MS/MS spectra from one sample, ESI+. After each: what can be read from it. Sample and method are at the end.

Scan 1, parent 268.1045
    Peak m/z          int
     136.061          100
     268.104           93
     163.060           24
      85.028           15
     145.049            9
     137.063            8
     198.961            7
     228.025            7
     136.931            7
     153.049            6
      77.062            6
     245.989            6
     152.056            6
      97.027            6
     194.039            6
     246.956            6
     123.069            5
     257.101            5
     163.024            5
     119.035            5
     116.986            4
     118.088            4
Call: Likely formula C10H13N5O4 ([M+H]+, ion C10H14N5O4+). Class: Purine nucleosides. Retention time: 0.5 min.
Structure candidates for C10H13N5O4 [M+H]+, most likely first: Adenosine, Nc1ncnc2c1ncn2C1OC(CO)C(O)C1O 0.18; 2-(hydroxymethyl)-5-(2-imino-1H-purin-9-yl)oxolane-3,4-diol, N=c1nc2c(c[nH]1)ncn2C1OC(CO)C(O)C1O 0.05; 2-(6-aminopurin-9-yl)-5-(hydroxymethyl)oxolane-2,4-diol, Nc1ncnc2c1ncn2C1(O)CC(O)C(CO)O1 0.05; something else 0.72
Annotated peaks: 85.028 C4H5O2+; 136.061 C5H6N5+; 152.056 C5H6N5O+; 163.060 C7H7N4O+; 268.104 C10H14N5O4+ (precursor)

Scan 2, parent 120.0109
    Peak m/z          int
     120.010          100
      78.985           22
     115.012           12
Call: The ion is C3H6NO2S+. Retention time: 0.7 min.
Annotated peaks: 78.985 CH3O2S+ (loss of C2H3N); 120.010 C3H6NO2S+ (precursor)

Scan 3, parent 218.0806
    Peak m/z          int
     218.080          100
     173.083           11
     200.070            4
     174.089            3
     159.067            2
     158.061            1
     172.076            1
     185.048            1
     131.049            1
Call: The ion is C12H12NO3+. Retention time: 1.5 min.
Annotated peaks: 131.049 C9H7O+ (loss of C3H5NO2); 158.061 C10H8NO+ (loss of C2H4O2); 172.076 C11H10NO+ (loss of CH2O2); 200.070 C12H10NO2+ (loss of H2O); 218.080 C12H12NO3+ (precursor)

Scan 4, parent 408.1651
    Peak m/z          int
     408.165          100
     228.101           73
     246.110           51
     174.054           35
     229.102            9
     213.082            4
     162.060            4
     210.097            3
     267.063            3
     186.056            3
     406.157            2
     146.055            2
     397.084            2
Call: Likely formula C20H25NO8 ([M+H]+, ion C20H26NO8+). Retention time: 1.9 min.
Annotated peaks: 174.054 C10H8NO2+; 228.101 C14H14NO2+; 246.110 C14H16NO3+; 408.165 C20H26NO8+ (precursor)

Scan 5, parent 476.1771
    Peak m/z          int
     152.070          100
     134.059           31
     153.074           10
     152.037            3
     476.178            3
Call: The ion is C20H30NO12+. Retention time: 2.0 min.
Annotated peaks: 134.059 C8H8NO+; 152.070 C8H10NO2+; 476.178 C20H30NO12+ (precursor)

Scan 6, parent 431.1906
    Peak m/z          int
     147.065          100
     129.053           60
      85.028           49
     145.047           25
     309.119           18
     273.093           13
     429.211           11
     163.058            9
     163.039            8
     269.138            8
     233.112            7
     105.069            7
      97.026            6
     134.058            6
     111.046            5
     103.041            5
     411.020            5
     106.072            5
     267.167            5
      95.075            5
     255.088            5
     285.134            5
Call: The ion is C20H31O10+. This ion alone may not settle the call. Retention time: 2.1 min.
Annotated peaks: 85.028 C4H5O2+; 105.069 C8H9+; 147.065 C6H11O4+; 163.039 C9H7O3+; 163.058 C6H11O5+; 269.138 C14H21O5+; 285.134 C14H21O6+; 309.119 C12H21O9+

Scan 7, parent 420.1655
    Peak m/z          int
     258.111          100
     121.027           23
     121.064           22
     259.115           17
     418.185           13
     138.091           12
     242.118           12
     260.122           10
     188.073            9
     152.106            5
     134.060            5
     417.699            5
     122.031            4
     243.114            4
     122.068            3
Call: Likely formula C21H25NO8 ([M+H]+, ion C21H26NO8+). Class: Organooxygen compounds. Retention time: 2.2 min.
Structure candidates for C21H25NO8 [M+H]+, most likely first: O=C(NCCc1ccc(O)cc1)c1ccccc1OC1OC(CO)C(O)C(O)C1O (in silico) 0.14; O=C(NCCc1ccc(OC2OC(CO)C(O)C(O)C2O)cc1)c1ccc(O)cc1 (in silico) 0.04; O=C(NCCc1ccc(O)cc1)c1ccc(OC2OC(CO)C(O)C(O)C2O)cc1 (in silico) 0.03; something else 0.79
Annotated peaks: 121.027 C7H5O2+; 121.064 C8H9O+; 134.060 C8H8NO+; 138.091 C8H12NO+; 152.106 C9H14NO+; 242.118 C15H16NO2+; 258.111 C15H16NO3+

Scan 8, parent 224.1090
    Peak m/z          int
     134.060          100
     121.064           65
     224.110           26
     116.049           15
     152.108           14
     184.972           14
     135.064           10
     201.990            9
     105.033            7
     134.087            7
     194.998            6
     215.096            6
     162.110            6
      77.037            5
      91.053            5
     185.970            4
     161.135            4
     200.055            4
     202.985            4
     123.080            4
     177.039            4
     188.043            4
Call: The ion is C12H18NOS+. Retention time: 2.6 min.
Annotated peaks: 77.037 C6H5+; 91.053 C7H7+; 105.033 C7H5O+; 116.049 C8H6N+; 121.064 C8H9O+; 134.060 C8H8NO+ (loss of C4H10S); 152.108 C9H14NO+ (loss of C3H4S); 224.110 C12H18NOS+ (precursor)

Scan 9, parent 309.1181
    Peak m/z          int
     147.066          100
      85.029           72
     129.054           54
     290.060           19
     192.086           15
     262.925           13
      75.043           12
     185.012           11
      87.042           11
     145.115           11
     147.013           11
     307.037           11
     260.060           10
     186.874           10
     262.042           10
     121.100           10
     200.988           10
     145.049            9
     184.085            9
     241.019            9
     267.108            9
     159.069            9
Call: The ion is C12H21O9+. Retention time: 2.8 min.
Structure candidates, most likely first: Neohesperidose, CC1OC(OC2C(O)OC(CO)C(O)C2O)C(O)C(O)C1O as [M+H-H2O]+ 0.24; OCC1OC(OC2C3COC2C(O)CO3)C(O)C(O)C1O as [M+H]+ 0.15; CC1(C(=O)O)OC1CCOC1OC(CO)C(O)C(O)C1O as [M+H]+ 0.04; something else 0.57
Annotated peaks: 75.043 C3H7O2+; 85.029 C4H5O2+; 121.100 C9H13+; 129.054 C6H9O3+; 145.049 C6H9O4+; 147.066 C6H11O4+; 267.108 C10H19O8+ (loss of C2H2O)

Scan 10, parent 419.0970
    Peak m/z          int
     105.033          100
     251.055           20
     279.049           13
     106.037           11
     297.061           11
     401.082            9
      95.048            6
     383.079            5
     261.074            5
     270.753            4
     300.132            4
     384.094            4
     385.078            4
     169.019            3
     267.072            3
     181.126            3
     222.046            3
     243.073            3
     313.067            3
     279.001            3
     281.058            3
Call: The ion is C20H19O10+. Retention time: 3.2 min.
Annotated peaks: 95.048 C6H7O+; 105.033 C7H5O+; 251.055 C12H11O6+; 261.074 C14H13O5+; 279.049 C13H11O7+; 297.061 C13H13O8+; 401.082 C20H17O9+ (loss of H2O)

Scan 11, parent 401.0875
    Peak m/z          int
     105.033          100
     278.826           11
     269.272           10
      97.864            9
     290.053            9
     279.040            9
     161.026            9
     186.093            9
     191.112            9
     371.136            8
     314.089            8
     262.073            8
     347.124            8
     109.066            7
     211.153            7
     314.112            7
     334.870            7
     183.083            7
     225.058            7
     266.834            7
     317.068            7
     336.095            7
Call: The ion is C20H17O9+. This ion alone may not settle the call. Retention time: 3.2 min.
Annotated peaks: 105.033 C7H5O+; 109.066 C7H9O+

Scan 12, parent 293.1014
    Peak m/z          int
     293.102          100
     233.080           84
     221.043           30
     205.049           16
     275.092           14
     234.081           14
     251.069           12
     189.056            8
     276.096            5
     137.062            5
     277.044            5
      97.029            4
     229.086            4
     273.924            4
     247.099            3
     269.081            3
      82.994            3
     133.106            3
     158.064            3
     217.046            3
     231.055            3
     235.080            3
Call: Likely formula C15H16O6 ([M+H]+, ion C15H17O6+). Retention time: 3.3 min.
Structure candidates for C15H16O6 [M+H]+, most likely first: Grandmarin, COc1cc2c(c3oc(=O)ccc13)C(O)C(O)C(C)(C)O2 0.32; something else 0.68
Annotated peaks: 97.029 C5H5O2+; 205.049 C11H9O4+ (loss of C4H8O2); 221.043 C11H9O5+ (loss of C4H8O); 229.086 C14H13O3+ (loss of CH2O2 + H2O); 233.080 C13H13O4+ (loss of C2H4O2); 275.092 C15H15O5+ (loss of H2O); 293.102 C15H17O6+ (precursor)

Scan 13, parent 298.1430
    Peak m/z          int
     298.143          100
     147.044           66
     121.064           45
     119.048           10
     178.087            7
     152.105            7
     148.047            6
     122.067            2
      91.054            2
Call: The ion is C18H20NO3+. Retention time: 3.5 min.
Annotated peaks: 119.048 C8H7O+; 121.064 C8H9O+; 147.044 C9H7O2+; 178.087 C10H12NO2+; 298.143 C18H20NO3+ (precursor)

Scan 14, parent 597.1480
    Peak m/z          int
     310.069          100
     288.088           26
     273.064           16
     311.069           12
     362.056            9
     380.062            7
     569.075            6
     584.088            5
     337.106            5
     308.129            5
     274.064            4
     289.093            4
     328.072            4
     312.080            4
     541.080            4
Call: The ion is C30H26N2NaO10+. Retention time: 4.2 min.
Annotated peaks: 288.088 C15H14NO5+; 380.062 C16H14NO10+

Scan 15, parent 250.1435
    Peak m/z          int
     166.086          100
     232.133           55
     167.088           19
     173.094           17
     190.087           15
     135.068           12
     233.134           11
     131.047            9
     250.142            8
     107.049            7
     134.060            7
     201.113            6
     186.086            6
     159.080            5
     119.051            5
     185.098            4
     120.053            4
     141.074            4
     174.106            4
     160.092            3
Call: The ion is C14H20NO3+. Retention time: 4.5 min.
Annotated peaks: 107.049 C7H7O+; 134.060 C8H8NO+; 159.080 C11H11O+ (loss of C3H9NO2); 166.086 C9H12NO2+ (loss of C5H8O); 173.094 C12H13O+ (loss of C2H7NO2); 190.087 C11H12NO2+ (loss of C3H8O); 232.133 C14H18NO2+ (loss of H2O); 250.142 C14H20NO3+ (precursor)

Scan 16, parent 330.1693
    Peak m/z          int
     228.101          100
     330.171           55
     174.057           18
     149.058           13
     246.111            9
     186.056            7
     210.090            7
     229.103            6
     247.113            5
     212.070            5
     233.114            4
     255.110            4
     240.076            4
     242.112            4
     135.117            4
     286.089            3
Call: Likely formula C19H23NO4 ([M+H]+, ion C19H24NO4+). Retention time: 4.6 min.
Annotated peaks: 149.058 C9H9O2+; 186.056 C11H8NO2+; 210.090 C14H12NO+; 212.070 C13H10NO2+; 228.101 C14H14NO2+; 246.111 C14H16NO3+ (loss of C5H8O); 247.113 C18H15O+ (loss of CH9NO3); 330.171 C19H24NO4+ (precursor)

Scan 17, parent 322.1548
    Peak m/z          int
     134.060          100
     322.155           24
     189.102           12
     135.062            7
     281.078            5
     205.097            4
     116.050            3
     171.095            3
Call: Likely formula C19H19N3O2 ([M+H]+, ion C19H20N3O2+). Retention time: 4.7 min.
Structure candidates for C19H19N3O2 [M+H]+, most likely first: CNc1ccccc1C(=O)N1CCOC(c2cccc(C#N)c2)C1 (in silico) 0.13; something else 0.87
Annotated peaks: 134.060 C8H8NO+; 189.102 C11H13N2O+; 205.097 C11H13N2O2+; 322.155 C19H20N3O2+ (precursor)

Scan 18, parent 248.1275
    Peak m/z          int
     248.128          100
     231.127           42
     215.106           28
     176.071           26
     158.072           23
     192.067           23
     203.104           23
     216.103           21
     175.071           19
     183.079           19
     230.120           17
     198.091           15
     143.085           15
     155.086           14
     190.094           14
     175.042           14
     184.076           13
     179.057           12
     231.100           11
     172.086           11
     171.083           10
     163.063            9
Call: Precursor ion composition C14H18NO3+; no structure assigned. Retention time: 4.8 min.
Annotated peaks: 143.085 C11H11+; 155.086 C12H11+ (loss of C2H7NO3); 176.071 C10H10NO2+ (loss of C4H8O); 183.079 C13H11O+ (loss of CH7NO2); 184.076 C12H10NO+ (loss of C2H8O2); 198.091 C13H12NO+ (loss of CH6O2); 216.103 C13H14NO2+ (loss of CH4O); 231.100 C14H15O3+ (loss of NH3); 248.128 C14H18NO3+ (precursor)

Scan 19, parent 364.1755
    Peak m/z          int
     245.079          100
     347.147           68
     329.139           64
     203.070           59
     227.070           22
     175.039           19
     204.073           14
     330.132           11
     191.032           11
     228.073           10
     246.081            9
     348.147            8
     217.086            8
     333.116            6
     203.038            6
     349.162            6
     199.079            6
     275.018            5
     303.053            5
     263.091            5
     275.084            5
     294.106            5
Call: Likely formula C19H22O6 ([M+NH4]+, ion C19H26NO6+). Retention time: 5.9 min.
Structure candidates for C19H22O6 [M+NH4]+, most likely first: CC(C)CC(=O)OC1C(O)c2c(ccc3ccc(=O)oc23)OC1(C)C 0.34; CC(C)CC(=O)OC1c2c(ccc3ccc(=O)oc23)OC(C)(C)C1O 0.08; CCC(C)C(=O)OC1C(O)c2c(ccc3ccc(=O)oc23)OC1(C)C 0.06; CCC(C)C(=O)OC1c2c(ccc3ccc(=O)oc23)OC(C)(C)C1O 0.03; something else 0.49
Annotated peaks: 175.039 C10H7O3+; 203.070 C12H11O3+; 217.086 C13H13O3+; 245.079 C14H13O4+; 263.091 C14H15O5+; 329.139 C19H21O5+ (loss of H2O + NH3); 330.132 C18H20NO5+ (loss of CH6O); 347.147 C19H23O6+ (loss of NH3); 348.147 C18H22NO6+ (loss of CH4)

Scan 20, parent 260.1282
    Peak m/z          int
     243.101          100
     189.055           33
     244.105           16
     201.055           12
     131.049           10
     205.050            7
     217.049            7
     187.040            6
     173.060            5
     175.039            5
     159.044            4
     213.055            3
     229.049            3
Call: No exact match. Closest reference: Auraptenol, C=C(C)C(O)Cc1c(OC)ccc2ccc(=O)oc12 ([M+NH4]+ 278.1387), shifted by -18.0106 (-H2O). 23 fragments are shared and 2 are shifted. That gives C15H18NO3+. The scaffold is a hypothesis. Retention time: 6.1 min.
Annotated peaks: 131.049 C9H7O+; 159.044 C10H7O2+; 173.060 C11H9O2+ (loss of C4H9NO); 175.039 C10H7O3+ (loss of C5H11N); 187.040 C11H7O3+ (loss of C4H11N); 189.055 C11H9O3+ (loss of C4H9N); 201.055 C12H9O3+ (loss of C3H9N); 243.101 C15H15O3+ (loss of NH3)

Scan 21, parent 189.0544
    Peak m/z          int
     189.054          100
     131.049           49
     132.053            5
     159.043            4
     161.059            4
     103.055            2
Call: The ion is C11H9O3+. Retention time: 6.3 min.
Annotated peaks: 103.055 C8H7+ (loss of C3H2O3); 131.049 C9H7O+ (loss of C2H2O2); 159.043 C10H7O2+ (loss of CH2O); 161.059 C10H9O2+ (loss of CO); 189.054 C11H9O3+ (precursor)

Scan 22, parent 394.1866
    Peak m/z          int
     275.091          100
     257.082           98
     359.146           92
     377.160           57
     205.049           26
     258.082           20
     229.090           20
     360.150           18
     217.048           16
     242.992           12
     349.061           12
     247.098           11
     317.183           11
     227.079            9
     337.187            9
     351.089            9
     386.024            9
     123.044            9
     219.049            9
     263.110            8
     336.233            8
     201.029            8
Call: Likely formula C20H24O7 ([M+NH4]+, ion C20H28NO7+). Retention time: 6.4 min.
Structure candidates for C20H24O7 [M+NH4]+, most likely first: Grandmarin isovalerate, COc1cc2c(c3oc(=O)ccc13)C(O)C(OC(=O)CC(C)C)C(C)(C)O2 0.06; COc1ccc2ccc(=O)oc2c1C1OC1C(C)(O)COC(=O)CC(C)C 0.04; something else 0.90
Annotated peaks: 123.044 C7H7O2+; 205.049 C11H9O4+; 217.048 C12H9O4+; 219.049 C8H11O7+; 247.098 C14H15O4+; 263.110 C11H19O7+; 275.091 C15H15O5+; 359.146 C20H23O6+ (loss of H2O + NH3); 377.160 C20H25O7+ (loss of NH3)

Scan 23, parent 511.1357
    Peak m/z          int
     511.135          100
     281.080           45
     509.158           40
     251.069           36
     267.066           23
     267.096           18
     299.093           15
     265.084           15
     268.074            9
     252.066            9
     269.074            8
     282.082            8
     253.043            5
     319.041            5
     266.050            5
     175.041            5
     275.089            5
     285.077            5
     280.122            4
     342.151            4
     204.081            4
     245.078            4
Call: The ion is C28H24NaO8+. This ion alone may not settle the call. Retention time: 6.4 min.
Annotated peaks: 245.078 C12H14NaO4+; 267.066 C16H11O4+; 267.096 C15H16NaO3+; 285.077 C16H13O5+; 299.093 C17H15O5+; 319.041 C13H12NaO8+; 511.135 C28H24NaO8+ (precursor)

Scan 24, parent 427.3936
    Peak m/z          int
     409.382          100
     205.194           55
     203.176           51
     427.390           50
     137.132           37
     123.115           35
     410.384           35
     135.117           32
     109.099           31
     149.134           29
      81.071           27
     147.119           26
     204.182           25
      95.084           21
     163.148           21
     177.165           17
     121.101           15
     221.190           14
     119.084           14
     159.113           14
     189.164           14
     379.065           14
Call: The ion is C30H51O+. Retention time: 6.9 min.
Structure candidates for C30H50O [M+H]+, most likely first: 3-Epilupeol, C=C(C)C1CCC2(C)CCC3(C)C(CCC4C5(C)CCC(O)C(C)(C)C5CCC43C)C12 0.07; lanosterol, CC(C)=CCCC(C)C1CCC2(C)C3=C(CCC12C)C1(C)CCC(O)C(C)(C)C1CC3 0.05; something else 0.88
Annotated peaks: 81.071 C6H9+; 119.084 C9H11+; 121.101 C9H13+; 123.115 C9H15+; 135.117 C10H15+; 137.132 C10H17+; 163.148 C12H19+; 177.165 C13H21+; 189.164 C14H21+; 205.194 C15H25+; 221.190 C15H25O+; 409.382 C30H49+ (loss of H2O); 427.390 C30H51O+ (precursor)

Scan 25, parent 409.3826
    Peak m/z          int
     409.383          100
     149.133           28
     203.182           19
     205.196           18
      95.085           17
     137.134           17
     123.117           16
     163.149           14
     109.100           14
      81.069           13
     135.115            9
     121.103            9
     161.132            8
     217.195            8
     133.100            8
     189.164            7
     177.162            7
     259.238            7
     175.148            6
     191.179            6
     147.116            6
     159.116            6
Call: The ion is C30H49+. Retention time: 7.0 min.
Annotated peaks: 81.069 C6H9+; 95.085 C7H11+; 109.100 C8H13+; 123.117 C9H15+; 133.100 C10H13+; 135.115 C10H15+; 137.134 C10H17+; 147.116 C11H15+; 149.133 C11H17+; 159.116 C12H15+; 161.132 C12H17+; 163.149 C12H19+; 175.148 C13H19+; 189.164 C14H21+; 191.179 C14H23+; 205.196 C15H25+; 217.195 C16H25+; 409.383 C30H49+ (precursor)

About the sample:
Organism: Citrus sinensis
Mass spectrometer: maXis 4G
Preparation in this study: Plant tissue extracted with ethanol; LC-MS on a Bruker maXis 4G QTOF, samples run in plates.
This injection: genotype: rootstock: Sour Orange; strain: Parson Brown; material: Roots; health: Non-Survivor; hlb disease rating: 1
Data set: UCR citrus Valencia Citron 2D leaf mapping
